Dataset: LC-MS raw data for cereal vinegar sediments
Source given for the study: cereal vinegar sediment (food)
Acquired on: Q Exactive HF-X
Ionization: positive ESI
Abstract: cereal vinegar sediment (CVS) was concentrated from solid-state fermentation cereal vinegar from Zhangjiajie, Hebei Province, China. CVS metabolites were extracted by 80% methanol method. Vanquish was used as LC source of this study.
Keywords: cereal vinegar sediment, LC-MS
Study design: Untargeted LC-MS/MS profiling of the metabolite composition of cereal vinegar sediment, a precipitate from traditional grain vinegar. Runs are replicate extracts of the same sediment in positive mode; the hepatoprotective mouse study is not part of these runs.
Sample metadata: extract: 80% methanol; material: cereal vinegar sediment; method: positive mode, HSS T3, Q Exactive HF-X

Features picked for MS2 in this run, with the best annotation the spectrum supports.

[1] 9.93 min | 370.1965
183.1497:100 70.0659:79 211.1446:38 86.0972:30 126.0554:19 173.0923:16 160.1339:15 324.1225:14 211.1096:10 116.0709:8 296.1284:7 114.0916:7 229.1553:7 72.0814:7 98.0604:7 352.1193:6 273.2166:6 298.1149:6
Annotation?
Ion C17H28N3O6+, likely [M+H]+ of C17H27N3O6; structure open. (p = 0.98).
Annotated peaks: 229.1553 C11H21N2O3+; 211.1446 C11H19N2O2+; 211.1096 C10H15N2O3+; 183.1497 C10H19N2O+; 173.0923 C7H13N2O3+; 160.1339 C8H18NO2+; 126.0554 C6H8NO2+; 116.0709 C5H10NO2+; 114.0916 C6H12NO+; 98.0604 C5H8NO+; 86.0972 C5H12N+; 72.0814 C4H10N+; 70.0659 C4H8N+

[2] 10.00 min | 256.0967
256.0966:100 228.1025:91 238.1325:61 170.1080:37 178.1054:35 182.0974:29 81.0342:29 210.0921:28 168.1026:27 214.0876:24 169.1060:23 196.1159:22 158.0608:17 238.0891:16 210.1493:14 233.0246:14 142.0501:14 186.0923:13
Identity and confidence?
Ion formula C15H14NO3+; adduct and structure open. (p = 0.97).
Annotated peaks: 256.0966 C15H14NO3+ precursor; 228.1025 C14H14NO2+; 214.0876 C13H12NO2+; 210.0921 C14H12NO+; 186.0923 C12H12NO+; 182.0974 C13H12N+; 158.0608 C10H8NO+; 142.0501 C6H8NO3+; 81.0342 C5H5O+

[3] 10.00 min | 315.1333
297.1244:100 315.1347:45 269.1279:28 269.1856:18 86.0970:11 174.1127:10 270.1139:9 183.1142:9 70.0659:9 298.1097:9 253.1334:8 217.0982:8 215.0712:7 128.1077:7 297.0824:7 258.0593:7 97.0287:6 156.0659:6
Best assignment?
Ion C17H19N2O4+, likely [M+H]+ of C17H18N2O4; structure open. (p = 0.75).
Annotated peaks: 315.1347 C17H19N2O4+ precursor; 298.1097 C17H16NO4+; 297.1244 C17H17N2O3+; 270.1139 C16H16NO3+; 217.0982 C12H13N2O2+; 215.0712 C13H11O3+; 183.1142 C9H15N2O2+; 156.0659 C7H10NO3+; 128.1077 C7H14NO+; 97.0287 C5H5O2+; 86.0970 C5H12N+; 70.0659 C4H8N+

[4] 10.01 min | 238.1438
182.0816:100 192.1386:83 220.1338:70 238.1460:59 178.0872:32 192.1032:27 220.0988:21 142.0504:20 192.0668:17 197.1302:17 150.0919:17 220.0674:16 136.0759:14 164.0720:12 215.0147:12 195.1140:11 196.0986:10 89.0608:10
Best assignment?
Ion C13H20NO3+, likely [M+H]+ of C13H19NO3; structure open. (p = 0.86).
Annotated peaks: 238.1460 C13H20NO3+ precursor; 220.1338 C13H18NO2+; 196.0986 C10H14NO3+; 192.1386 C12H18NO+; 192.1032 C11H14NO2+; 182.0816 C9H12NO3+; 178.0872 C10H12NO2+; 164.0720 C9H10NO2+; 150.0919 C9H12NO+; 142.0504 C6H8NO3+; 136.0759 C8H10NO+

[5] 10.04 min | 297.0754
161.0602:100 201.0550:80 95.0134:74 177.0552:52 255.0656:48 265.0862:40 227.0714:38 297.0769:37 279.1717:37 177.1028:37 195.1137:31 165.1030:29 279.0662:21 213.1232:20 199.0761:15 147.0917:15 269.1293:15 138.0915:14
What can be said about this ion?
Ion formula C17H13O5+; adduct and structure open. (p = 1.00).
Annotated peaks: 297.0769 C17H13O5+ precursor; 279.0662 C17H11O4+; 255.0656 C15H11O4+; 227.0714 C14H11O3+; 201.0550 C12H9O3+; 199.0761 C13H11O2+; 177.0552 C10H9O3+; 161.0602 C10H9O2+; 95.0134 C5H3O2+

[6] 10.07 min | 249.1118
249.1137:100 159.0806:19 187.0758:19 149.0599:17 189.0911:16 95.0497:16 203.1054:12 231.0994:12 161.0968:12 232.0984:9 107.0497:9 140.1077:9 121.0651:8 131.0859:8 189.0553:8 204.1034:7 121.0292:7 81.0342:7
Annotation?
Ion formula C14H17O4+; adduct and structure open. (p = 0.98).
Annotated peaks: 249.1137 C14H17O4+ precursor; 189.0911 C12H13O2+; 189.0553 C11H9O3+; 187.0758 C12H11O2+; 161.0968 C11H13O+; 159.0806 C11H11O+; 149.0599 C9H9O2+; 131.0859 C10H11+; 121.0651 C8H9O+; 121.0292 C7H5O2+; 107.0497 C7H7O+; 95.0497 C6H7O+; 81.0342 C5H5O+

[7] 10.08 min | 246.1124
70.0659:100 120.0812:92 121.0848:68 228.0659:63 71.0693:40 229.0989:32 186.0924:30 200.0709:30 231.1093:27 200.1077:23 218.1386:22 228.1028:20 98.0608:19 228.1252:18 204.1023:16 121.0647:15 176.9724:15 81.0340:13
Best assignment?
Ion formula C14H16NO3+; adduct and structure open. (p = 0.99).
Annotated peaks: 228.1028 C14H14NO2+; 204.1023 C12H14NO2+; 200.1077 C13H14NO+; 200.0709 C12H10NO2+; 186.0924 C12H12NO+; 121.0647 C8H9O+; 120.0812 C8H10N+; 98.0608 C5H8NO+; 81.0340 C5H5O+; 70.0659 C4H8N+

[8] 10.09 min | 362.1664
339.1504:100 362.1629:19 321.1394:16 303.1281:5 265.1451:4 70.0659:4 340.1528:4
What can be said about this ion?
Not annotated.

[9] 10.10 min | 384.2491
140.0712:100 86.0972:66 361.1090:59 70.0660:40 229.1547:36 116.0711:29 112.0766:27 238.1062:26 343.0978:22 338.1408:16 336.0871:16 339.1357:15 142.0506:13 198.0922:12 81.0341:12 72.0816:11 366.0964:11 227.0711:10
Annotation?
Ion C19H34N3O5+, likely [M+H]+ of C19H33N3O5; structure open. (p = 0.98).
Annotated peaks: 198.0922 C13H12NO+; 142.0506 C6H8NO3+; 140.0712 C7H10NO2+; 116.0711 C5H10NO2+; 112.0766 C6H10NO+; 86.0972 C5H12N+; 81.0341 C5H5O+; 72.0816 C4H10N+; 70.0660 C4H8N+

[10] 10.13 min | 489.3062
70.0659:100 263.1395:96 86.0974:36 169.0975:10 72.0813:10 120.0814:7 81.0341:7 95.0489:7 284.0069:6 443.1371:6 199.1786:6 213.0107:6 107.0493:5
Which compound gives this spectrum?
Ion C26H41N4O5+, likely [M+H]+ of C26H40N4O5; structure open. Likely class: Polypeptides. (p = 0.98).
Structure candidates for C26H40N4O5 [M+H]+, most likely first: CCC(C)C(NC(=O)C(N)CC(C)C)C(=O)N1CCCC1C(=O)NC(Cc1ccccc1)C(=O)O (in silico) 7%; CC(C)CC(N)C(=O)NC(CC(C)C)C(=O)N1CCCC1C(=O)NC(Cc1ccccc1)C(=O)O (in silico) 5%; CCC(C)C(N)C(=O)NC(C(=O)N1CCCC1C(=O)NC(Cc1ccccc1)C(=O)O)C(C)CC (in silico) 4%; CCC(C)C(N)C(=O)NC(CC(C)C)C(=O)N1CCCC1C(=O)NC(Cc1ccccc1)C(=O)O (in silico) 3%; not listed 81%
Annotated peaks: 263.1395 C14H19N2O3+; 169.0975 C8H13N2O2+; 120.0814 C8H10N+; 107.0493 C7H7O+; 95.0489 C6H7O+; 86.0974 C5H12N+; 81.0341 C5H5O+; 72.0813 C4H10N+; 70.0659 C4H8N+

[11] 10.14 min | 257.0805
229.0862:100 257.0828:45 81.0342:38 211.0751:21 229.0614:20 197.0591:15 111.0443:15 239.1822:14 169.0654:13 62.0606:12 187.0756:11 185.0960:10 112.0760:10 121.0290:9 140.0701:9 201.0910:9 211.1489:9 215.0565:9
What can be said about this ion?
Ion formula C15H13O4+; adduct and structure open. (p = 0.99).
Annotated peaks: 257.0828 C15H13O4+ precursor; 229.0862 C14H13O3+; 201.0910 C13H13O2+; 187.0756 C12H11O2+; 185.0960 C13H13O+; 169.0654 C12H9O+; 121.0290 C7H5O2+; 111.0443 C6H7O2+; 81.0342 C5H5O+

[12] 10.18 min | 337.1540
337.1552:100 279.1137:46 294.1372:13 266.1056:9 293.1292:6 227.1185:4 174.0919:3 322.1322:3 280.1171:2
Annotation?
Ion C20H21N2O3+, likely [M+H]+ of C20H20N2O3; structure open. (p = 0.94).
Annotated peaks: 337.1552 C20H21N2O3+ precursor; 294.1372 C18H18N2O2+•; 293.1292 C18H17N2O2+; 279.1137 C17H15N2O2+; 266.1056 C16H14N2O2+•; 227.1185 C14H15N2O+; 174.0919 C11H12NO+

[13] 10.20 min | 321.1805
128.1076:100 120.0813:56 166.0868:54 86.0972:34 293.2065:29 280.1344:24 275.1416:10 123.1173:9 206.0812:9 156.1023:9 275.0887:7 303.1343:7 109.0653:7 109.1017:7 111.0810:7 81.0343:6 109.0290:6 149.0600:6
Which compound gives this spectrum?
Ion C17H25N2O4+, likely [M+H]+ of C17H24N2O4; structure open. Likely class: Carboxylic acids and derivatives. (p = 0.94).
Structure candidates for C17H24N2O4 [M+H]+, most likely first: CCC(C)C(NC(C)=O)C(=O)NC(Cc1ccccc1)C(=O)O (in silico) 11%; CC(=O)NC(CC(C)C)C(=O)NC(Cc1ccccc1)C(=O)O 6%; not listed 83%
Annotated peaks: 206.0812 C11H12NO3+; 166.0868 C9H12NO2+; 156.1023 C8H14NO2+; 149.0600 C9H9O2+; 128.1076 C7H14NO+; 123.1173 C9H15+; 120.0813 C8H10N+; 111.0810 C7H11O+; 109.1017 C8H13+; 109.0653 C7H9O+; 109.0290 C6H5O2+; 86.0972 C5H12N+; 81.0343 C5H5O+

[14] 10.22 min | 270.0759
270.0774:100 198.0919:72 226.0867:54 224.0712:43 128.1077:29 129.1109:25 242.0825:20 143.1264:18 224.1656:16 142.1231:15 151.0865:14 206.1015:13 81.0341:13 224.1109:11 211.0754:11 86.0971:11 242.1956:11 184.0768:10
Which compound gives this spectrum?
Ion formula C15H12NO4+; adduct and structure open. (p = 0.98).
Annotated peaks: 270.0774 C15H12NO4+ precursor; 242.0825 C14H12NO3+; 226.0867 C14H12NO2+; 224.0712 C14H10NO2+; 211.0754 C14H11O2+; 198.0919 C13H12NO+; 184.0768 C12H10NO+; 81.0341 C5H5O+

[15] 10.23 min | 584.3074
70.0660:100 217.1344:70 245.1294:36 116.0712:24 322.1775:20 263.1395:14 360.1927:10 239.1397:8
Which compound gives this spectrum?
Ion C30H42N5O7+, likely [M+H]+ of C30H41N5O7; structure open. Likely class: Polypeptides. (p = 0.99).
Structure candidates for C30H41N5O7 [M+H]+, most likely first: CCC(C)C(NC(=O)C1CCC(=O)N1)C(=O)N1CCCC1C(=O)NC(Cc1ccccc1)C(=O)N1CCCC1C(=O)O (in silico) 12%; not listed 88%
Annotated peaks: 360.1927 C19H26N3O4+; 322.1775 C16H24N3O4+; 263.1395 C14H19N2O3+; 245.1294 C14H17N2O2+; 239.1397 C12H19N2O3+; 217.1344 C13H17N2O+; 116.0712 C5H10NO2+; 70.0660 C4H8N+

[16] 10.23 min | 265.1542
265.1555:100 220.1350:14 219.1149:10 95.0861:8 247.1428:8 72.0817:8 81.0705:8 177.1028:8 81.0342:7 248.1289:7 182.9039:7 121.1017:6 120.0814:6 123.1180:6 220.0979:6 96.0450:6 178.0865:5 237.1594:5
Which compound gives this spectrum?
Ion formula C14H21N2O3+; adduct and structure open. (p = 0.99).
Annotated peaks: 265.1555 C14H21N2O3+ precursor; 248.1289 C14H18NO3+; 220.1350 C13H18NO2+; 220.0979 C12H14NO3+; 178.0865 C10H12NO2+; 177.1028 C10H13N2O+; 123.1180 C9H15+; 121.1017 C9H13+; 120.0814 C8H10N+; 96.0450 C5H6NO+; 95.0861 C7H11+; 81.0705 C6H9+; 81.0342 C5H5O+; 72.0817 C4H10N+

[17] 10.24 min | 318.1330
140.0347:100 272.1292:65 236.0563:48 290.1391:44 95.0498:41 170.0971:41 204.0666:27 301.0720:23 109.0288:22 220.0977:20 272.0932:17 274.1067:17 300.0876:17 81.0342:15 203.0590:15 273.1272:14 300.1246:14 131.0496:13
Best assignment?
Ion C17H20NO5+, likely [M+H]+ of C17H19NO5; structure open. (p = 0.84).
Annotated peaks: 300.1246 C17H18NO4+; 290.1391 C16H20NO4+; 272.1292 C16H18NO3+; 272.0932 C15H14NO4+; 236.0563 C11H10NO5+; 220.0977 C12H14NO3+; 204.0666 C11H10NO3+; 203.0590 C11H9NO3+•; 170.0971 C12H12N+; 140.0347 C6H6NO3+; 131.0496 C9H7O+; 109.0288 C6H5O2+; 95.0498 C6H7O+; 81.0342 C5H5O+

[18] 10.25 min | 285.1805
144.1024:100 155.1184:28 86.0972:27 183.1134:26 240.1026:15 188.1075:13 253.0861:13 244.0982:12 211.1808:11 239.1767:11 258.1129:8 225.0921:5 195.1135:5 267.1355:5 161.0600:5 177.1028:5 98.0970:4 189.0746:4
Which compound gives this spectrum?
Ion formula C14H25N2O4+; adduct and structure open. (p = 0.97).
Annotated peaks: 239.1767 C13H23N2O2+; 211.1808 C12H23N2O+; 195.1135 C10H15N2O2+; 188.1075 C12H14NO+; 183.1134 C9H15N2O2+; 155.1184 C8H15N2O+; 144.1024 C7H14NO2+; 98.0970 C6H12N+; 86.0972 C5H12N+

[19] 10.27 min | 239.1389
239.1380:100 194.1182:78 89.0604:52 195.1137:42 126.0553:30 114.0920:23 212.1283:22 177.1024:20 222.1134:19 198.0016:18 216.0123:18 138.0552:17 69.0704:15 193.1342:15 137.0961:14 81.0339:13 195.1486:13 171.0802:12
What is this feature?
Not annotated.

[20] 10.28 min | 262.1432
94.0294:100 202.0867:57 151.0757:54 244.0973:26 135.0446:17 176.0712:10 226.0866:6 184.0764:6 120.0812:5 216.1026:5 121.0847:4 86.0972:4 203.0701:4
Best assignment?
Ion formula C15H20NO3+; adduct and structure open. (p = 0.95).
Annotated peaks: 216.1026 C13H14NO2+; 202.0867 C12H12NO2+; 184.0764 C12H10NO+; 176.0712 C10H10NO2+; 151.0757 C9H11O2+; 135.0446 C8H7O2+; 120.0812 C8H10N+; 94.0294 C5H4NO+; 86.0972 C5H12N+

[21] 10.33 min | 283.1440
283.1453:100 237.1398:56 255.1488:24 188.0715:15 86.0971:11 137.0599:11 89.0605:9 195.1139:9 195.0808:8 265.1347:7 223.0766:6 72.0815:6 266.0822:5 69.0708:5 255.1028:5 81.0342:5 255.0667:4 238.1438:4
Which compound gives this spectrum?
Ion formula C17H19N2O2+; adduct and structure open. (p = 0.99).
Annotated peaks: 283.1453 C17H19N2O2+ precursor; 265.1347 C17H17N2O+; 237.1398 C16H17N2+; 223.0766 C15H11O2+; 195.1139 C10H15N2O2+; 195.0808 C14H11O+; 188.0715 C11H10NO2+; 137.0599 C8H9O2+; 86.0971 C5H12N+; 81.0342 C5H5O+; 72.0815 C4H10N+; 69.0708 C5H9+

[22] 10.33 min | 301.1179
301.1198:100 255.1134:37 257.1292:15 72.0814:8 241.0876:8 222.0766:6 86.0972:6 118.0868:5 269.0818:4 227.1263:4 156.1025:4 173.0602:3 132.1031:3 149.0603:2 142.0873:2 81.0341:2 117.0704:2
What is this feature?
Ion formula C16H17N2O4+; adduct and structure open. (p = 0.99).
Annotated peaks: 301.1198 C16H17N2O4+ precursor; 257.1292 C15H17N2O2+; 255.1134 C15H15N2O2+; 241.0876 C15H13O3+; 222.0766 C11H12NO4+; 173.0602 C11H9O2+; 149.0603 C9H9O2+; 142.0873 C7H12NO2+; 117.0704 C9H9+; 81.0341 C5H5O+; 72.0814 C4H10N+

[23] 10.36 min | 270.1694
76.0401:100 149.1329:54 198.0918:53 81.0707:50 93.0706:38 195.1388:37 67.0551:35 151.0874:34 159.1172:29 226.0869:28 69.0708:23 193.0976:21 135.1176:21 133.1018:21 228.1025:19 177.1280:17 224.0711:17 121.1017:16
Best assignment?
Ion formula C14H24NO4+; adduct and structure open. Likely class: Carboxylic acids and derivatives. (p = 1.00).
Annotated peaks: 195.1388 C12H19O2+; 177.1280 C12H17O+; 159.1172 C12H15+; 149.1329 C11H17+; 135.1176 C10H15+; 133.1018 C10H13+; 121.1017 C9H13+; 93.0706 C7H9+; 81.0707 C6H9+; 76.0401 C2H6NO2+; 69.0708 C5H9+; 67.0551 C5H7+

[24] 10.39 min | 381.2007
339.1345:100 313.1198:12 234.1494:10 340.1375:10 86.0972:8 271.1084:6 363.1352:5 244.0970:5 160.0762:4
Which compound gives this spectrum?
Unassigned.

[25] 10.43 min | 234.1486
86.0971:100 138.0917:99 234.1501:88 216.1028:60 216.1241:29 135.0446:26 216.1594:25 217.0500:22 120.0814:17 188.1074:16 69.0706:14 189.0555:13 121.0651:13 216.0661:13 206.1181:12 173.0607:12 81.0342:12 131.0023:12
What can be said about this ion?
Ion formula C14H20NO2+; adduct and structure open. (p = 0.99).
Annotated peaks: 234.1501 C14H20NO2+ precursor; 206.1181 C12H16NO2+; 188.1074 C12H14NO+; 138.0917 C8H12NO+; 135.0446 C8H7O2+; 121.0651 C8H9O+; 120.0814 C8H10N+; 86.0971 C5H12N+; 81.0342 C5H5O+; 69.0706 C5H9+

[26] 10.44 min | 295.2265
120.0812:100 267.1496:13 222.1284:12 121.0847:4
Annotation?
Unassigned.

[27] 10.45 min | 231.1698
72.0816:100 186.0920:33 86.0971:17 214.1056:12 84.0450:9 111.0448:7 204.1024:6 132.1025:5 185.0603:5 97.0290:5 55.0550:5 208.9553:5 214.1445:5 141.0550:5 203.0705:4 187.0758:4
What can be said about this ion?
Ion C11H23N2O3+, likely [M+H]+ of C11H22N2O3; structure open. Likely class: Carboxylic acids and derivatives. (p = 0.99).
Annotated peaks: 214.1445 C11H20NO3+; 132.1025 C6H14NO2+; 111.0448 C6H7O2+; 97.0290 C5H5O2+; 86.0971 C5H12N+; 84.0450 C4H6NO+; 72.0816 C4H10N+; 55.0550 C4H7+

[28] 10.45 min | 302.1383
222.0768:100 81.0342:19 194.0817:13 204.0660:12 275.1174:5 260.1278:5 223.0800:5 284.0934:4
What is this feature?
Ion formula C17H20NO4+; adduct and structure open. (p = 0.99).
Annotated peaks: 222.0768 C11H12NO4+; 204.0660 C11H10NO3+; 194.0817 C10H12NO3+; 81.0342 C5H5O+

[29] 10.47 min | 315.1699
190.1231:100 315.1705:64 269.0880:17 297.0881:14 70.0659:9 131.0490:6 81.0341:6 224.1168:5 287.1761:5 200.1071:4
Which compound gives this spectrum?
Ion formula C18H23N2O3+; adduct and structure open. (p = 0.97).
Annotated peaks: 315.1705 C18H23N2O3+ precursor; 287.1761 C17H23N2O2+; 200.1071 C13H14NO+; 190.1231 C12H16NO+; 131.0490 C9H7O+; 81.0341 C5H5O+; 70.0659 C4H8N+
